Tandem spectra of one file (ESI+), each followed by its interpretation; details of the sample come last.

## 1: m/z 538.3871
104.107 46 C5H14NO+
184.074 100 C5H15NO4P+
258.111 3
355.322 4
520.378 14 C27H55NO6P+ (H2O lost)
538.388 29 precursor
-> lysophosphatidylcholine; LPC 19:0; C27H56NO7P; [M+H]+. RT 9.9 min.

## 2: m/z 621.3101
147.117 3 C11H15+
159.081 5 C11H11O+
193.042 4
213.164 6 C16H21+
215.144 15 C15H19O+
223.052 19 C11H12O3P+
241.196 3 C18H25+
243.175 5 C17H23O+
271.206 27 C19H27O+
279.115 28 C15H20O3P+
335.178 18 C19H28O3P+
377.092 4 C15H23O7P2+
397.061 4 C17H19O7P2+
433.155 26 C19H31O7P2+
453.124 26 C21H27O7P2+
509.187 55 C25H35O7P2+
565.249 6 C29H43O7P2+ (C4H8 lost)
621.312 100 precursor
-> Ion C33H51O7P2+, likely [M+H]+ of C33H50O7P2; structure open. RT 12.1 min.
Possible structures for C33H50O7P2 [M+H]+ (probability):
CC(C)(C)c1ccc(OP2OCC3(CO2)COP(=O)(Oc2ccc(C(C)(C)C)cc2C(C)(C)C)OC3)c(C(C)(C)C)c1: 0.30
CC(C)(C)c1ccc(OP2(=O)OCC3(CO2)COP(=O)(c2ccc(C(C)(C)C)cc2C(C)(C)C)OC3)c(C(C)(C)C)c1 (in silico): 0.04
not listed: 0.66

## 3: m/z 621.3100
147.117 3 C11H15+
159.081 5 C11H11O+
193.041 4
213.164 5 C16H21+
215.143 15 C15H19O+
223.052 21 C11H12O3P+
243.175 5 C17H23O+
271.206 29 C19H27O+
279.115 27 C15H20O3P+
297.125 3 C15H22O4P+
335.178 17 C19H28O3P+
377.092 4 C15H23O7P2+
397.060 4 C17H19O7P2+
433.155 26 C19H31O7P2+
453.123 25 C21H27O7P2+
509.186 55 C25H35O7P2+
565.249 7 C29H43O7P2+ (C4H8 lost)
621.311 100 precursor
-> Ion C33H51O7P2+, likely [M+H]+ of C33H50O7P2; structure open. Likely class: Benzene and substituted derivatives. RT 12.3 min.
Possible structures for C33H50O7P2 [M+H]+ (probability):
CC(C)(C)c1ccc(OP2OCC3(CO2)COP(=O)(Oc2ccc(C(C)(C)C)cc2C(C)(C)C)OC3)c(C(C)(C)C)c1: 0.30
CC(C)(C)c1ccc(OP2(=O)OCC3(CO2)COP(=O)(c2ccc(C(C)(C)C)cc2C(C)(C)C)OC3)c(C(C)(C)C)c1 (in silico): 0.04
not listed: 0.66

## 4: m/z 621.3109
147.117 3 C11H15+
159.081 6 C11H11O+
193.041 5
213.164 6 C16H21+
215.143 16 C15H19O+
223.052 21 C11H12O3P+
241.196 3 C18H25+
243.175 6 C17H23O+
271.206 33 C19H27O+
279.115 30 C15H20O3P+
335.178 19 C19H28O3P+
377.092 4 C15H23O7P2+
397.060 4 C17H19O7P2+
433.155 25 C19H31O7P2+
453.124 26 C21H27O7P2+
509.186 57 C25H35O7P2+
565.249 7 C29H43O7P2+ (C4H8 lost)
621.311 100 precursor
-> Ion C33H51O7P2+, likely [M+H]+ of C33H50O7P2; structure open. RT 12.4 min.
Possible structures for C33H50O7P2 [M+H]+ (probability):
CC(C)(C)c1ccc(OP2OCC3(CO2)COP(=O)(Oc2ccc(C(C)(C)C)cc2C(C)(C)C)OC3)c(C(C)(C)C)c1: 0.30
CC(C)(C)c1ccc(OP2(=O)OCC3(CO2)COP(=O)(c2ccc(C(C)(C)C)cc2C(C)(C)C)OC3)c(C(C)(C)C)c1 (in silico): 0.04
not listed: 0.66

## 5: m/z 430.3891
98.096 2
116.107 2
156.139 13 C9H18NO+
174.149 100 C9H20NO2+
297.279 51 C19H37O2+
311.295 7 C20H39O2+
342.019 3
412.379 5 C25H50NO3+ (H2O lost)
430.390 88 precursor
-> Ion C25H52NO4+, likely [M+H]+ of C25H51NO4; structure open. RT 12.8 min.
Possible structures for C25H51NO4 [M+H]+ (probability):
CCCCCCCCCCCCCCCC(=O)OC(C)CN(CC(C)O)CC(C)O (in silico): 0.17
not listed: 0.83

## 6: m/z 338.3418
95.086 10
97.101 16 C7H13+
109.101 9 C8H13+
111.117 11 C8H15+
114.092 11 C6H12NO+
121.102 8 C9H13+
123.117 6 C9H15+
125.096 6
128.107 10 C7H14NO+
135.117 12 C10H15+
142.123 8 C8H16NO+
149.133 11 C11H17+
156.139 6 C9H18NO+
163.149 8 C12H19+
170.155 6 C10H20NO+
303.306 35 C22H39+ (H2O + NH3 lost)
321.316 36 C22H41O+ (NH3 lost)
338.343 100 precursor
-> Lipid FA 22:1 amide (C22H43NO, [M+H]+), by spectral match. Double-bond position and branching are not determined. RT 13.8 min.

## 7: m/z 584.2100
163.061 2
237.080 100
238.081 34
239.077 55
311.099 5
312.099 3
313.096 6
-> Unknown. RT 14.4 min.

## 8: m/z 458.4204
98.096 4
116.107 3
156.139 18 C9H18NO+
174.149 100 C9H20NO2+
325.311 57 C21H41O2+
440.411 5 C27H54NO3+ (H2O lost)
458.421 69 precursor
-> Ion C27H56NO4+, likely [M+H]+ of C27H55NO4; structure open. RT 14.7 min.
Possible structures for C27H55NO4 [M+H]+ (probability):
CCCCCCCCCCCCCCCCCC(=O)OC(C)CN(CC(C)O)CC(C)O (in silico): 0.10
not listed: 0.90

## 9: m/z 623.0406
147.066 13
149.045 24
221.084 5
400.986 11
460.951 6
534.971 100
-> Formula C20H11FN8O15 ([M+H]+), rings plus double bonds: 19. No structure assigned. RT 14.9 min.

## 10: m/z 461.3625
95.086 2
123.117 4 C9H15+
149.024 100 C8H5O3+
167.034 3
-> The ion is C29H49O4+. Likely class: Benzene and substituted derivatives. RT 18.2 min.

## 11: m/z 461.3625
123.117 4
149.024 100 C8H5O3+
167.034 3
-> The ion is C29H49O4+. Likely class: Benzene and substituted derivatives. RT 18.4 min.

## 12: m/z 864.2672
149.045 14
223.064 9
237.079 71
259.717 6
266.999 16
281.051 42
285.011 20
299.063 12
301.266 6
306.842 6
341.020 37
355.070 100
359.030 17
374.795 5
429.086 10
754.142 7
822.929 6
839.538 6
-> No annotation. RT 19.0 min.

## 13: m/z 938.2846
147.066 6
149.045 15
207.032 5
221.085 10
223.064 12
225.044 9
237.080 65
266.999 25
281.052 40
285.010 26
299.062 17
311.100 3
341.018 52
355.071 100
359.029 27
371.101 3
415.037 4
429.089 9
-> Unassigned. RT 20.3 min.

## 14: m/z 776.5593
91.054 8 C7H7+
93.070 7 C7H9+
95.085 4 C7H11+
105.070 5 C8H9+
107.086 4 C8H11+
109.101 2
117.070 4 C9H9+
119.086 6 C9H11+
121.101 4
131.086 6 C10H11+
133.101 5 C10H13+
145.102 4 C11H13+
147.117 3
159.117 3
184.074 6 C5H15NO4P+
294.316 19 C20H40N+
385.275 100 C25H37O3+
392.293 26 C20H43NO4P+
-> The ion is C45H79NO7P+. RT 21.5 min.

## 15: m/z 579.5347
95.085 28 C7H11+
97.101 12 C7H13+
109.101 22 C8H13+
111.117 6 C8H15+
123.117 13 C9H15+
125.133 2 C9H17+
137.133 7 C10H17+
151.148 3 C11H19+
165.164 2 C12H21+
179.179 1
221.227 2 C16H29+
239.238 11 C16H31O+
249.258 2 C18H33+
267.269 7 C18H35O+
579.536 100 precursor
-> The ion is C37H71O4+. RT 24.2 min.

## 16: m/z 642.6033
91.048 58
95.086 100 C7H11+
109.101 80 C8H13+
123.118 68 C9H15+
386.705 58
418.175 56
425.893 52
-> Ion C39H80NO5+, likely [M+NH4]+ of C39H76O5; structure open. RT 25.0 min.

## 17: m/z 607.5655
95.085 57 C7H11+
97.101 27 C7H13+
109.101 41 C8H13+
111.117 16 C8H15+
123.117 25 C9H15+
125.133 3 C9H17+
137.133 11 C10H17+
151.148 4 C11H19+
165.164 2
179.179 1
193.195 2
249.258 6 C18H33+
267.268 17 C18H35O+
607.567 100 precursor
-> The ion is C39H75O4+. Likely class: Glycerolipids. RT 25.1 min.

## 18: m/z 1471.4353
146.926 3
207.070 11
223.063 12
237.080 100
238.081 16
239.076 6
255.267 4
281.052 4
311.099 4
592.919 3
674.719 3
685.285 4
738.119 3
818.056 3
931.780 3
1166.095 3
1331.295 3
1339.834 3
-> Unassigned. RT 25.7 min.

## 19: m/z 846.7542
95.085 25 C7H11+
97.101 9 C7H13+
109.101 16 C8H13+
111.117 6 C8H15+
121.101 14 C9H13+
123.117 14 C9H15+
135.117 13 C10H15+
137.133 8 C10H17+
149.133 7 C11H17+
237.222 13 C16H29O+
263.238 14 C18H31O+
265.253 12 C18H33O+
547.474 66 C35H63O4+
549.489 100 C35H65O4+
573.489 59 C37H65O4+
575.505 85 C37H67O4+
601.521 33 C39H69O4+
603.535 7 C39H71O4+
-> triacylglycerol; TG 50:3; C53H96O6; [M+NH4]+. RT 27.2 min.

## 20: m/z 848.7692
95.085 14 C7H11+
97.101 7 C7H13+
109.101 11 C8H13+
111.117 5 C8H15+
121.101 9 C9H13+
123.117 6 C9H15+
135.117 10 C10H15+
137.133 4 C10H17+
149.133 4 C11H17+
237.222 10 C16H29O+
239.237 5 C16H31O+
247.243 4 C18H31+
265.253 16 C18H33O+
549.488 100 C35H65O4+
550.492 5
575.504 64 C37H67O4+
577.519 55 C37H69O4+
603.535 19 C39H71O4+
-> triacylglycerol; TG 50:2; C53H98O6; [M+NH4]+. RT 27.6 min.

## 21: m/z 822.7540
95.085 14 C7H11+
97.101 6 C7H13+
109.101 11 C8H13+
111.117 4
121.101 5 C9H13+
123.117 8 C9H15+
135.117 5 C10H15+
137.133 4
211.206 9 C14H27O+
237.222 3
239.237 10 C16H31O+
265.253 8 C18H33O+
313.275 3
521.457 3
523.473 65 C33H63O4+
549.488 100 C35H65O4+
551.504 20 C35H67O4+
577.520 53 C37H69O4+
-> triacylglycerol; TG 48:1; C51H96O6; [M+NH4]+. Only the total of carbons and double bonds is known. RT 27.6 min.

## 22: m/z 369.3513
95.085 5 C7H11+
109.101 6 C8H13+
123.117 4 C9H15+
135.117 11 C10H15+
147.117 13 C11H15+
149.133 6 C11H17+
161.133 14 C12H17+
163.148 3 C12H19+
175.148 7 C13H19+
189.164 5 C14H21+
203.180 5 C15H23+
215.180 5 C16H23+
233.227 4 C17H29+
243.211 6 C18H27+
257.227 5 C19H29+
259.243 5 C19H31+
287.274 4 C21H35+ (C6H10 lost)
369.352 100 precursor
-> The ion is C27H45+. Likely class: Steroids and steroid derivatives. RT 27.9 min.

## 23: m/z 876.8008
95.085 10 C7H11+
98.033 4
109.101 6 C8H13+
121.101 8 C9H13+
135.117 5 C10H15+
144.091 4
247.242 7 C18H31+
255.230 4
265.253 19 C18H33O+
330.254 4
438.336 5
506.705 5
577.519 100 C37H69O4+
595.900 4
600.213 4
603.534 49 C39H71O4+
672.131 4
798.199 4
-> Lipid: TG 52:2 (C55H102O6, [M+NH4]+). Only the total of carbons and double bonds is known. RT 28.0 min.

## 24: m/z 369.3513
95.085 5 C7H11+
109.101 7 C8H13+
123.117 4 C9H15+
135.117 11 C10H15+
147.117 14 C11H15+
149.133 6 C11H17+
161.133 14 C12H17+
175.148 7 C13H19+
189.164 4 C14H21+
203.180 4 C15H23+
215.180 5 C16H23+
233.227 4 C17H29+
243.211 6 C18H27+
257.227 5 C19H29+
259.243 6 C19H31+
273.258 4 C20H33+ (C7H12 lost)
287.274 4 C21H35+ (C6H10 lost)
369.352 100 precursor
-> The ion is C27H45+. RT 28.1 min.

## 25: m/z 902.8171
95.085 13 C7H11+
97.101 7 C7H13+
109.101 10 C8H13+
111.117 4
121.101 9 C9H13+
123.117 6 C9H15+
135.117 9 C10H15+
137.133 3
149.133 5 C11H17+
247.243 7 C18H31+
263.237 4 C18H31O+
265.253 17 C18H33O+
339.290 7 C21H39O3+
577.522 3
601.520 28 C39H69O4+
603.535 100 C39H71O4+
605.552 27 C39H73O4+
629.552 4
-> [M+NH4]+ of TG 54:3, C57H104O6 (rule-based lipid annotation). Only the total of carbons and double bonds is known. RT 28.2 min.

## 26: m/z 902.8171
577.534 6
601.567 37
603.557 100 C36H75O6+
604.194 3
605.568 26
629.593 6
867.837 4
885.815 31 C57H107NO5+•
-> The ion is C57H108NO6+. Likely class: Glycerolipids. RT 28.2 min.

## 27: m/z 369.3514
95.086 5 C7H11+
109.101 6 C8H13+
123.117 4 C9H15+
135.117 11 C10H15+
147.117 13 C11H15+
149.133 7 C11H17+
161.133 15 C12H17+
163.149 4 C12H19+
175.149 8 C13H19+
189.164 5 C14H21+
203.180 5 C15H23+
215.180 6 C16H23+
233.227 5 C17H29+
243.212 6 C18H27+
257.227 5 C19H29+
259.243 6 C19H31+
287.274 5 C21H35+ (C6H10 lost)
369.353 100 precursor
-> The ion is C27H45+. RT 28.3 min.

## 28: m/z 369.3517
95.085 5 C7H11+
109.101 6 C8H13+
123.117 4 C9H15+
135.117 10 C10H15+
147.117 12 C11H15+
149.133 6 C11H17+
161.133 14 C12H17+
163.148 4 C12H19+
175.148 7 C13H19+
189.164 5 C14H21+
203.180 4 C15H23+
215.180 5 C16H23+
233.227 4 C17H29+
243.211 5 C18H27+
257.227 5 C19H29+
259.243 6 C19H31+
287.274 4 C21H35+ (C6H10 lost)
369.352 100 precursor
-> The ion is C27H45+. RT 28.7 min.

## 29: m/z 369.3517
95.086 5 C7H11+
109.101 6 C8H13+
123.117 4 C9H15+
135.117 11 C10H15+
147.117 13 C11H15+
149.133 7 C11H17+
161.133 16 C12H17+
163.149 4 C12H19+
175.149 8 C13H19+
189.164 5 C14H21+
203.180 5 C15H23+
215.180 6 C16H23+
233.227 5 C17H29+
243.211 6 C18H27+
257.227 5 C19H29+
259.243 5 C19H31+
287.274 4 C21H35+ (C6H10 lost)
369.353 100 precursor
-> The ion is C27H45+. Likely class: Steroids and steroid derivatives. RT 29.0 min.

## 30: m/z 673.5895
95.086 4
109.101 5 C8H13+
121.101 2
123.117 3
135.117 6 C10H15+
147.117 9 C11H15+
149.133 5 C11H17+
161.133 10 C12H17+
175.149 5 C13H19+
189.164 2
203.180 2
215.180 3
243.211 4
305.246 100 C18H34NaO2+
306.249 16
369.353 28 C27H45+
370.356 7
673.591 65 precursor
-> Ion C45H78NaO2+, likely [M+Na]+ of C45H78O2; structure open. RT 29.0 min.

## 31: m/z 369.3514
95.085 5 C7H11+
109.101 6 C8H13+
123.117 4 C9H15+
135.117 10 C10H15+
147.117 13 C11H15+
149.133 7 C11H17+
161.133 15 C12H17+
163.149 4 C12H19+
175.148 8 C13H19+
189.164 5 C14H21+
203.180 4 C15H23+
215.180 6 C16H23+
233.227 4 C17H29+
243.211 6 C18H27+
257.227 6 C19H29+
259.243 6 C19H31+
287.274 4 C21H35+ (C6H10 lost)
369.353 100 precursor
-> The ion is C27H45+. Likely class: Steroids and steroid derivatives. RT 29.2 min.

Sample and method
MS platform: LTQ Velos ETD
Run type: pooled QC
Method: LC-MS/MS lipidomics, positive mode
Data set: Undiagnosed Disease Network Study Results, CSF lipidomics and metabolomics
